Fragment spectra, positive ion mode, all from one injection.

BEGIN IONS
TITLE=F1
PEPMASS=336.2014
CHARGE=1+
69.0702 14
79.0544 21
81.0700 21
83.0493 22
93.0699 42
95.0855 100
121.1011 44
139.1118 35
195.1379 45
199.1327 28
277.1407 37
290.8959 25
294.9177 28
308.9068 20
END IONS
C15H30NO7+; most likely C15H26O7 as [M+NH4]+. No structure assigned. Observed at 240 s.
Annotated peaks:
- 69.0702 = C5H9+
- 79.0544 = C6H7+
- 81.0700 = C6H9+
- 83.0493 = C5H7O+
- 93.0699 = C7H9+
- 95.0855 = C7H11+
- 121.1011 = C9H13+
- 139.1118 = C9H15O+
- 195.1379 = C12H19O2+
- 199.1327 = C11H19O3+

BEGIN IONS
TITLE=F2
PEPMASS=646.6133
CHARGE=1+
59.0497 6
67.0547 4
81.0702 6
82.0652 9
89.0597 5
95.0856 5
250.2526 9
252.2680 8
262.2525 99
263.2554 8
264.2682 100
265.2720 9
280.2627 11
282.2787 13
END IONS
[M+H]+ of Cer 42:3;O2, C42H79NO3 (rule-based lipid annotation). Observed at 534 s.
Annotated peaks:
- 59.0497 = C3H7O+
- 67.0547 = C5H7+
- 81.0702 = C6H9+
- 82.0652 = C5H8N+
- 95.0856 = C7H11+
- 250.2526 = C17H32N+
- 252.2680 = C17H34N+
- 262.2525 = C18H32N+
- 264.2682 = C18H34N+
- 280.2627 = C18H34NO+
- 282.2787 = C18H36NO+

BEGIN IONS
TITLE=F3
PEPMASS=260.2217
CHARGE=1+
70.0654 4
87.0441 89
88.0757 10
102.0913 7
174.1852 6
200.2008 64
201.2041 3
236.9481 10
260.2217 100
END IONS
C14H30NO3+; most likely C14H29NO3 as [M+H]+. No structure assigned. Observed at 234 s.
Possible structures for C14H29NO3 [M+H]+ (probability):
- CCCCCCCCN(CCO)CCOC(C)=O (in silico), p=15%
- something else, p=85%
Annotated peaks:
- 87.0441 = C4H7O2+
- 88.0757 = C4H10NO+
- 102.0913 = C5H12NO+
- 174.1852 = C10H24NO+
- 200.2008 = C12H26NO+
- 260.2217 = C14H30NO3+ precursor

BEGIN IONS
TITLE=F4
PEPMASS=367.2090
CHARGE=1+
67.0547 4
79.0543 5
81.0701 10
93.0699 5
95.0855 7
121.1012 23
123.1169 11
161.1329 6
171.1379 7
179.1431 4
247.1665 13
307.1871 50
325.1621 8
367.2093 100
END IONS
C18H32NaO6+; most likely C18H32O6 as [M+Na]+. No structure assigned. Observed at 316 s.
Annotated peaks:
- 67.0547 = C5H7+
- 79.0543 = C6H7+
- 81.0701 = C6H9+
- 93.0699 = C7H9+
- 95.0855 = C7H11+
- 121.1012 = C9H13+
- 123.1169 = C9H15+
- 161.1329 = C12H17+
- 171.1379 = C10H19O2+
- 179.1431 = C12H19O+
- 247.1665 = C14H24NaO2+
- 307.1871 = C16H28NaO4+
- 325.1621 = C15H26NaO6+
- 367.2093 = C18H32NaO6+ precursor

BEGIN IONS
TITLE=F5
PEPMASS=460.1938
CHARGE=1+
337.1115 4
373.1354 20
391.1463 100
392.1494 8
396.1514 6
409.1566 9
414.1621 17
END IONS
No annotation. Observed at 324 s.

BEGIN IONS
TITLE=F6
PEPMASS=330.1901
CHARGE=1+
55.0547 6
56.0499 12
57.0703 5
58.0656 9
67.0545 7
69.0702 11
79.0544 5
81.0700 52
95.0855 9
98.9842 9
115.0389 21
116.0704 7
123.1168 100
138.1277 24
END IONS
C16H28NO6+; most likely C16H27NO6 as [M+H]+. No structure assigned. Observed at 312 s.
Annotated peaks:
- 55.0547 = C4H7+
- 56.0499 = C3H6N+
- 57.0703 = C4H9+
- 58.0656 = C3H8N+
- 67.0545 = C5H7+
- 69.0702 = C5H9+
- 79.0544 = C6H7+
- 81.0700 = C6H9+
- 95.0855 = C7H11+
- 115.0389 = C5H7O3+
- 116.0704 = C5H10NO2+
- 123.1168 = C9H15+
- 138.1277 = C9H16N+

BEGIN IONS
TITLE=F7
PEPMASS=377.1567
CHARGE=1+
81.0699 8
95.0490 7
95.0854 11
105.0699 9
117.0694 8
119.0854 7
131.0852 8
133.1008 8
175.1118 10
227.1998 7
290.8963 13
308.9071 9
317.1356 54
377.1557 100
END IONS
C18H26NaO7+; most likely C18H26O7 as [M+Na]+. No structure assigned. Observed at 273 s.
Possible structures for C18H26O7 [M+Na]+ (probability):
- CC(=O)OCC(OC(C)=O)C(OC(C)=O)C1CC(C)=C(C)CC1C=O, p=33%
- COC(=O)C=CCCCCC1C(OC(C)=O)CC(OC(C)=O)C1C=O, p=3%
- COC(=O)CC=C(C)C(C)C1C=CC(OC(C)=O)C(COC(C)=O)O1, p=3%
- something else, p=61%
Annotated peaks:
- 81.0699 = C6H9+
- 95.0490 = C6H7O+
- 95.0854 = C7H11+
- 105.0699 = C8H9+
- 117.0694 = C9H9+
- 119.0854 = C9H11+
- 131.0852 = C10H11+
- 175.1118 = C12H15O+
- 317.1356 = C16H22NaO5+
- 377.1557 = C18H26NaO7+ precursor

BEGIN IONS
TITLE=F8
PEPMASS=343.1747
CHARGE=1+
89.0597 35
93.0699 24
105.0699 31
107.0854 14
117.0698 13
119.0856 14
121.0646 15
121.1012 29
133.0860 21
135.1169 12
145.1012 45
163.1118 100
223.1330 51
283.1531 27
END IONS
C17H27O7+; most likely C17H26O7 as [M+H]+. No structure assigned. Observed at 260 s.
Annotated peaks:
- 89.0597 = C4H9O2+
- 93.0699 = C7H9+
- 105.0699 = C8H9+
- 107.0854 = C8H11+
- 117.0698 = C9H9+
- 119.0856 = C9H11+
- 121.0646 = C8H9O+
- 121.1012 = C9H13+
- 135.1169 = C10H15+
- 145.1012 = C11H13+
- 163.1118 = C11H15O+
- 223.1330 = C13H19O3+
- 283.1531 = C15H23O5+

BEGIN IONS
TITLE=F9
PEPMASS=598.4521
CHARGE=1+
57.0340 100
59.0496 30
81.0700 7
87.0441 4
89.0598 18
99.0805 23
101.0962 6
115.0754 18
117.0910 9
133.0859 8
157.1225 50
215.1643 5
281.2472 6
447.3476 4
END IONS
C30H64NO10+; most likely C30H60O10 as [M+NH4]+. No structure assigned. Observed at 373 s.
Possible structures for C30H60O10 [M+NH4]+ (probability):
- C=CCOCC(C)OCC(C)OCC(C)OCC(C)OCC(C)OCC(C)OCC(C)OCC(C)OCC(C)O (in silico), p=18%
- C=CCOC(C)COC(C)COC(C)COC(C)COC(C)COC(C)COC(C)COC(C)COC(C)CO (in silico), p=5%
- something else, p=77%
Annotated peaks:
- 57.0340 = C3H5O+
- 59.0496 = C3H7O+
- 81.0700 = C6H9+
- 87.0441 = C4H7O2+
- 89.0598 = C4H9O2+
- 99.0805 = C6H11O+
- 101.0962 = C6H13O+
- 115.0754 = C6H11O2+
- 117.0910 = C6H13O2+
- 157.1225 = C9H17O2+
- 215.1643 = C12H23O3+
- 281.2472 = C18H33O2+

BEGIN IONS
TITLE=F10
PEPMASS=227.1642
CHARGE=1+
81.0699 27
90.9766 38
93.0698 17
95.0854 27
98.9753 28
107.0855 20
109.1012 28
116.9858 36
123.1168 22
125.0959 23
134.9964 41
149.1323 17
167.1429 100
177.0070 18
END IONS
C13H23O3+; most likely C13H22O3 as [M+H]+. No structure assigned. Observed at 302 s.
Annotated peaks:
- 81.0699 = C6H9+
- 93.0698 = C7H9+
- 95.0854 = C7H11+
- 107.0855 = C8H11+
- 109.1012 = C8H13+
- 123.1168 = C9H15+
- 125.0959 = C8H13O+
- 149.1323 = C11H17+
- 167.1429 = C11H19O+

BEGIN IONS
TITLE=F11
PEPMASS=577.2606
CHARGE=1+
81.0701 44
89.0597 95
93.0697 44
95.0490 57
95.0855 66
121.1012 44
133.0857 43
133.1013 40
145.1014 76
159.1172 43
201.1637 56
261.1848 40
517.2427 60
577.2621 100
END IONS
C28H42NaO11+; most likely C28H42O11 as [M+Na]+. No structure assigned. Observed at 340 s.
Annotated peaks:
- 81.0701 = C6H9+
- 89.0597 = C4H9O2+
- 93.0697 = C7H9+
- 95.0490 = C6H7O+
- 95.0855 = C7H11+
- 121.1012 = C9H13+
- 145.1014 = C11H13+
- 159.1172 = C12H15+
- 201.1637 = C15H21+
- 261.1848 = C17H25O2+
- 577.2621 = C28H42NaO11+ precursor

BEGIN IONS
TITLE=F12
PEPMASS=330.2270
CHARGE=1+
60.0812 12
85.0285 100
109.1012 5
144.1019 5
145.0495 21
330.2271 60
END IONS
acylcarnitine; CAR 10:1;O; C17H31NO5; [M+H]+. Observed at 229 s.
Annotated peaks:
- 60.0812 = C3H10N+
- 85.0285 = C4H5O2+
- 109.1012 = C8H13+
- 144.1019 = C7H14NO2+
- 145.0495 = C6H9O4+
- 330.2271 = C17H32NO5+ precursor

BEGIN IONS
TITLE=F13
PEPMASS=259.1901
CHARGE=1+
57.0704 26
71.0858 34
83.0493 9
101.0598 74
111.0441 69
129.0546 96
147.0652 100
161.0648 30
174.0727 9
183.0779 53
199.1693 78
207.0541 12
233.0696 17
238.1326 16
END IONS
C14H27O4+; most likely C14H26O4 as [M+H]+. No structure assigned. Observed at 355 s.
Annotated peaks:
- 57.0704 = C4H9+
- 71.0858 = C5H11+
- 83.0493 = C5H7O+
- 101.0598 = C5H9O2+
- 111.0441 = C6H7O2+
- 129.0546 = C6H9O3+
- 147.0652 = C6H11O4+
- 199.1693 = C12H23O2+

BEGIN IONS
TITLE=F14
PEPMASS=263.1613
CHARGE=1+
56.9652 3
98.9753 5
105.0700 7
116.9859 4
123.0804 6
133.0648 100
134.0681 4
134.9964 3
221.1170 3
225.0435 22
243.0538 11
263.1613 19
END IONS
The ion is C14H24NaO3+. This ion alone may not settle the call. Observed at 287 s.
Annotated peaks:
- 105.0700 = C8H9+
- 123.0804 = C8H11O+
- 133.0648 = C9H9O+
- 263.1613 = C14H24NaO3+ precursor

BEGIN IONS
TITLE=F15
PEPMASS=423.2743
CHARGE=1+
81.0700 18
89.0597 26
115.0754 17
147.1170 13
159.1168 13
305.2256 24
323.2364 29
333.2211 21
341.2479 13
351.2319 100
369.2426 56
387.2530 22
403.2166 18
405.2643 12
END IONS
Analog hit: 3a-7,12-diketo-cholanic-acid | CC(CCC(=O)O)C1CCC2C3C(=O)CC4CC(O)CCC4(C)C3CC(=O)C12C | [M+H]+ | delta +18.0106 | +H2O. That gives C24H39O6+. The formula is firmer than the structure. Observed at 239 s.
Annotated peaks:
- 147.1170 = C11H15+
- 159.1168 = C12H15+
- 305.2256 = C23H29+
- 323.2364 = C23H31O+
- 333.2211 = C24H29O+
- 341.2479 = C23H33O2+
- 351.2319 = C24H31O2+
- 369.2426 = C24H33O3+
- 387.2530 = C24H35O4+
- 405.2643 = C24H37O5+

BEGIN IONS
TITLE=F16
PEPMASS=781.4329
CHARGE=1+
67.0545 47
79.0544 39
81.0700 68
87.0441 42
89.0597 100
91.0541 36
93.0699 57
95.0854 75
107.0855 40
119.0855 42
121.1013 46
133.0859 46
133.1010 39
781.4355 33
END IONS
Level 3: related to the [M+H]+ ion of 3-Ara-28-Glc-Bayogenin, CC1(C)CCC2(C(=O)OC3OC(CO)C(O)C(O)C3O)CCC3(C)C(=CCC4C5(C)CC(O)C(OC6OCC(O)C(O)C6O)C(C)(CO)C5CCC43C)C2C1, with -H2 (-2.0157 Da). That gives C41H64O14 ([M+H]+). The link is tentative. Observed at 450 s.
Annotated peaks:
- 67.0545 = C5H7+
- 79.0544 = C6H7+
- 81.0700 = C6H9+
- 91.0541 = C7H7+
- 93.0699 = C7H9+
- 95.0854 = C7H11+
- 107.0855 = C8H11+
- 119.0855 = C9H11+
- 121.1013 = C9H13+
- 781.4355 = C41H65O14+ precursor

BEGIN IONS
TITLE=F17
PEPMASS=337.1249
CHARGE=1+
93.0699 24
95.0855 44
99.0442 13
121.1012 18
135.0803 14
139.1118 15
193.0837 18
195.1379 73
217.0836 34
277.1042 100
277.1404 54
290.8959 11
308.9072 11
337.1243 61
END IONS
C15H22NaO7+; most likely C15H22O7 as [M+Na]+. No structure assigned. Observed at 237 s.
Annotated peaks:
- 93.0699 = C7H9+
- 95.0855 = C7H11+
- 99.0442 = C5H7O2+
- 121.1012 = C9H13+
- 135.0803 = C9H11O+
- 139.1118 = C9H15O+
- 193.0837 = C9H14NaO3+
- 195.1379 = C12H19O2+
- 217.0836 = C11H14NaO3+
- 277.1042 = C13H18NaO5+
- 337.1243 = C15H22NaO7+ precursor

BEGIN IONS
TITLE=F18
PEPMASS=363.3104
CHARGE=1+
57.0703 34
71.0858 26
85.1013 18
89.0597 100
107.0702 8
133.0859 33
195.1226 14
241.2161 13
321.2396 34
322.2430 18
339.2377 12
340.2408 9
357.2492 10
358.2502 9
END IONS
The ion is C20H43O5+. Observed at 423 s.
Annotated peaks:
- 57.0703 = C4H9+
- 71.0858 = C5H11+
- 85.1013 = C6H13+
- 107.0702 = C4H11O3+
- 195.1226 = C8H19O5+

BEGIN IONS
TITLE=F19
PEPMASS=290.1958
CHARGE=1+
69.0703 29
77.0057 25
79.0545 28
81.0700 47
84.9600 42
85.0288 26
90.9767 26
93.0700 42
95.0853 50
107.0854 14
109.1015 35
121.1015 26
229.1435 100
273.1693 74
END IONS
The ion is C14H28NO5+. Observed at 235 s.
Annotated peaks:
- 69.0703 = C5H9+
- 79.0545 = C6H7+
- 81.0700 = C6H9+
- 85.0288 = C4H5O2+
- 93.0700 = C7H9+
- 95.0853 = C7H11+
- 107.0854 = C8H11+
- 109.1015 = C8H13+
- 121.1015 = C9H13+
- 229.1435 = C12H21O4+
- 273.1693 = C14H25O5+

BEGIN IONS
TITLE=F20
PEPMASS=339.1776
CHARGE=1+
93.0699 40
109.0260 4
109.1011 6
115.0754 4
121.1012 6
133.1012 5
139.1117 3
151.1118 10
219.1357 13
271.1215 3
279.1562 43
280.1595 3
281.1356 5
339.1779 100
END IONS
C16H28NaO6+; most likely C16H28O6 as [M+Na]+. No structure assigned. Observed at 280 s.
Annotated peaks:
- 93.0699 = C7H9+
- 109.0260 = C4H6NaO2+
- 109.1011 = C8H13+
- 115.0754 = C6H11O2+
- 121.1012 = C9H13+
- 139.1117 = C9H15O+
- 151.1118 = C10H15O+
- 219.1357 = C12H20NaO2+
- 279.1562 = C14H24NaO4+
- 281.1356 = C13H22NaO5+
- 339.1779 = C16H28NaO6+ precursor

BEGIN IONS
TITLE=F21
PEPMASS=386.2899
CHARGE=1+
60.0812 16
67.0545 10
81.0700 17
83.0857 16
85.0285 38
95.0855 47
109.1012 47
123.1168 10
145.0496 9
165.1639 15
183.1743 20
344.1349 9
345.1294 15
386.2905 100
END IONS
acylcarnitine; CAR 14:1;O; C21H39NO5; [M+H]+. Only the carbons, unsaturation and extra oxygens of the chain are known. Observed at 325 s.
Annotated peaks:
- 60.0812 = C3H10N+
- 67.0545 = C5H7+
- 81.0700 = C6H9+
- 83.0857 = C6H11+
- 85.0285 = C4H5O2+
- 95.0855 = C7H11+
- 109.1012 = C8H13+
- 123.1168 = C9H15+
- 145.0496 = C6H9O4+
- 165.1639 = C12H21+
- 183.1743 = C12H23O+
- 386.2905 = C21H40NO5+ precursor

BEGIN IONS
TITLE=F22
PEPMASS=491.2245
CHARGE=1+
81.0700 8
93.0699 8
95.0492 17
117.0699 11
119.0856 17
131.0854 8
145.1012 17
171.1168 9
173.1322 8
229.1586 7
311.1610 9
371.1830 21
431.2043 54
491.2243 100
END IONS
C24H36NaO9+; most likely C24H36O9 as [M+Na]+. No structure assigned. Observed at 327 s.
Annotated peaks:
- 81.0700 = C6H9+
- 93.0699 = C7H9+
- 95.0492 = C6H7O+
- 117.0699 = C9H9+
- 119.0856 = C9H11+
- 131.0854 = C10H11+
- 145.1012 = C11H13+
- 171.1168 = C13H15+
- 173.1322 = C13H17+
- 229.1586 = C16H21O+
- 311.1610 = C18H24NaO3+
- 371.1830 = C20H28NaO5+
- 431.2043 = C22H32NaO7+
- 491.2243 = C24H36NaO9+ precursor

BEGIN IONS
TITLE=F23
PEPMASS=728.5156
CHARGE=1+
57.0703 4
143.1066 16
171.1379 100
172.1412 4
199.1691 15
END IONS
C36H74NO13+; most likely C36H70O13 as [M+NH4]+. No structure assigned. Observed at 451 s.
Possible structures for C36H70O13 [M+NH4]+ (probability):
- CCCCCCCC(=O)OCCOCCOCCOCCOCCOCCOCCOCCOCCOCCOC(=O)CCCCCCC, p=45%
- CCCCCCCC(=O)OCCOCCOCCOCCOCCOCCOCCOCCOCCOCCOC(=O)C(CC)CCCC, p=15%
- CCCCC(CC)C(=O)OCCOCCOCCOCCOCCOCCOCCOCCOCCOCCOC(=O)C(CC)CCCC, p=4%
- something else, p=36%
Annotated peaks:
- 143.1066 = C8H15O2+
- 171.1379 = C10H19O2+
- 199.1691 = C12H23O2+

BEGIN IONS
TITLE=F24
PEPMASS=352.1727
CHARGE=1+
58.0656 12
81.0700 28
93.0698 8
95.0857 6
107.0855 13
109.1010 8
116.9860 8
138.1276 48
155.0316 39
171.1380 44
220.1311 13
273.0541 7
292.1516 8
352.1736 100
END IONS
C16H27NNaO6+; most likely C16H27NO6 as [M+Na]+. No structure assigned. Observed at 313 s.
Annotated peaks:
- 58.0656 = C3H8N+
- 81.0700 = C6H9+
- 93.0698 = C7H9+
- 95.0857 = C7H11+
- 107.0855 = C8H11+
- 109.1010 = C8H13+
- 138.1276 = C9H16N+
- 155.0316 = C5H8NaO4+
- 171.1380 = C10H19O2+
- 220.1311 = C11H19NNaO2+
- 292.1516 = C14H23NNaO4+
- 352.1736 = C16H27NNaO6+ precursor

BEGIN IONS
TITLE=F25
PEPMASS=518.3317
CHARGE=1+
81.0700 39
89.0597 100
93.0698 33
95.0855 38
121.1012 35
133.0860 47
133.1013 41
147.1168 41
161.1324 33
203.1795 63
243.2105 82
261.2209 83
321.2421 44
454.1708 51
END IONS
C26H48NO9+; most likely C26H44O9 as [M+NH4]+. No structure assigned. Observed at 381 s.
Annotated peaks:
- 81.0700 = C6H9+
- 89.0597 = C4H9O2+
- 93.0698 = C7H9+
- 95.0855 = C7H11+
- 121.1012 = C9H13+
- 147.1168 = C11H15+
- 161.1324 = C12H17+
- 203.1795 = C15H23+
- 243.2105 = C18H27+
- 261.2209 = C18H29O+
- 321.2421 = C20H33O3+

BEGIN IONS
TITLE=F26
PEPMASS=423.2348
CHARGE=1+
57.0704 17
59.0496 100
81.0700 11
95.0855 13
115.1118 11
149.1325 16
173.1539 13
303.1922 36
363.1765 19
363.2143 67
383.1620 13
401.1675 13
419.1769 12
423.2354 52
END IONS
C21H36NaO7+; most likely C21H36O7 as [M+Na]+. No structure assigned. Observed at 353 s.
Annotated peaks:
- 57.0704 = C4H9+
- 59.0496 = C3H7O+
- 81.0700 = C6H9+
- 95.0855 = C7H11+
- 115.1118 = C7H15O+
- 149.1325 = C11H17+
- 173.1539 = C10H21O2+
- 303.1922 = C17H28NaO3+
- 363.1765 = C18H28NaO6+
- 363.2143 = C19H32NaO5+
- 423.2354 = C21H36NaO7+ precursor

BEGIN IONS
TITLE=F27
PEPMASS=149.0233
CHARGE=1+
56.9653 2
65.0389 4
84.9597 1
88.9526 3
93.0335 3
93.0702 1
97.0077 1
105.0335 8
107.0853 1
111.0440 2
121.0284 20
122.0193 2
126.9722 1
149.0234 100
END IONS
The ion is C8H5O3+. Observed at 293 s.
Annotated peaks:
- 65.0389 = C5H5+
- 93.0335 = C6H5O+
- 105.0335 = C7H5O+
- 121.0284 = C7H5O2+
- 149.0234 = C8H5O3+ precursor

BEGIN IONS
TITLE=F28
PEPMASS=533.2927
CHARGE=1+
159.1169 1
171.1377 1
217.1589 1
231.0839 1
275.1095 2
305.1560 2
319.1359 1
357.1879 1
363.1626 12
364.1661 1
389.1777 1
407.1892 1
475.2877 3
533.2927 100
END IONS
C24H46NaO11+; most likely C24H46O11 as [M+Na]+. No structure assigned. Observed at 316 s.
Possible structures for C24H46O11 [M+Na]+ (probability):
- CCCCCCCC(=O)OCCOCCOCCOCCOCCOCCOCCOCC(=O)O, p=35%
- CCCCC(CC)C(=O)OCCOCCOCCOCCOCCOCCOCCOCC(=O)O, p=22%
- something else, p=43%
Annotated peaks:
- 159.1169 = C12H15+
- 171.1377 = C10H19O2+
- 217.1589 = C15H21O+
- 231.0839 = C8H16NaO6+
- 275.1095 = C10H20NaO7+
- 305.1560 = C12H26NaO7+
- 319.1359 = C12H24NaO8+
- 357.1879 = C16H30NaO7+
- 363.1626 = C14H28NaO9+
- 389.1777 = C16H30NaO9+
- 407.1892 = C16H32NaO10+
- 475.2877 = C22H44NaO9+
- 533.2927 = C24H46NaO11+ precursor

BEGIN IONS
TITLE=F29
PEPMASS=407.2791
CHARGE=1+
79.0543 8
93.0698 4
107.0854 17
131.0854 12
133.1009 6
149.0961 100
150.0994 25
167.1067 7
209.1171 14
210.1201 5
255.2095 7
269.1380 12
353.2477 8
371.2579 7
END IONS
C24H39O5+; most likely C24H38O5 as [M+H]+. No structure assigned. Class: Steroids and steroid derivatives. Observed at 254 s.
Possible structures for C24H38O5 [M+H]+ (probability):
- 3-alpha-7-beta-12-keto, CC(CCC(=O)O)C1CCC2C3C(O)CC4CC(O)CCC4(C)C3CC(=O)C12C, p=8%
- 3alpha,12beta-Dihydroxy-11-oxo-5beta-cholan-24-oic Acid, CC(CCC(=O)O)C1CCC2C3CCC4CC(O)CCC4(C)C3C(=O)C(O)C12C, p=6%
- CC(CCC(=O)O)C1CC(=O)C2C3CCC4CC(O)CCC4(C)C3CC(O)C12C, p=3%
- something else, p=83%
Annotated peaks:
- 79.0543 = C6H7+
- 93.0698 = C7H9+
- 107.0854 = C8H11+
- 131.0854 = C10H11+
- 149.0961 = C10H13O+
- 167.1067 = C10H15O2+
- 209.1171 = C12H17O3+
- 269.1380 = C14H21O5+
- 353.2477 = C24H33O2+
- 371.2579 = C24H35O3+

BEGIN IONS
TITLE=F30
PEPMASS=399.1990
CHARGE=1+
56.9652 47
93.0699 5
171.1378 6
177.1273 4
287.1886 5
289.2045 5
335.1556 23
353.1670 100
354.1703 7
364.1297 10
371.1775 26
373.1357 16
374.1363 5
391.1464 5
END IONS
No confident match or formula. Observed at 323 s.

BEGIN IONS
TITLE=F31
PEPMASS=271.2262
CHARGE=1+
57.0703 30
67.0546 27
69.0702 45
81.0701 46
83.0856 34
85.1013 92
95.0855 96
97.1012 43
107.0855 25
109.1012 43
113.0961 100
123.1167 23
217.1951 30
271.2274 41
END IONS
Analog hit: FA 18:1;O2 | [M+H-H2O]+ | delta -26.0157 | -C2H2. That gives C16H31O3+. The link is tentative. Observed at 381 s.
Annotated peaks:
- 57.0703 = C4H9+
- 67.0546 = C5H7+
- 69.0702 = C5H9+
- 81.0701 = C6H9+
- 83.0856 = C6H11+
- 85.1013 = C6H13+
- 95.0855 = C7H11+
- 97.1012 = C7H13+
- 107.0855 = C8H11+
- 109.1012 = C8H13+
- 113.0961 = C7H13O+
- 123.1167 = C9H15+
- 217.1951 = C16H25+
- 271.2274 = C16H31O3+ precursor

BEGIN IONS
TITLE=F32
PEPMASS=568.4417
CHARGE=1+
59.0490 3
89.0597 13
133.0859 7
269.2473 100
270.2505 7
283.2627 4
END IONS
C29H62NO9+; most likely C29H58O9 as [M+NH4]+. No structure assigned. Observed at 462 s.
Possible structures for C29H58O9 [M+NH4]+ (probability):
- CCCCCCCCCCCCCCC(=O)OCCOCCOCCOCCOCCOCCOCCO (in silico), p=16%
- something else, p=84%
Annotated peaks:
- 89.0597 = C4H9O2+
- 269.2473 = C17H33O2+
- 283.2627 = C18H35O2+

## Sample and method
Sample origin: Homo sapiens
Instrument: Q Exactive
Study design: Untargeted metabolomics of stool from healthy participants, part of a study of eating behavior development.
Sample: clinical group: healthy; method: C18 RP-UHPLC, Q Exactive, positive mode; material: stool; extract: ethanol-water (9:1)
Project: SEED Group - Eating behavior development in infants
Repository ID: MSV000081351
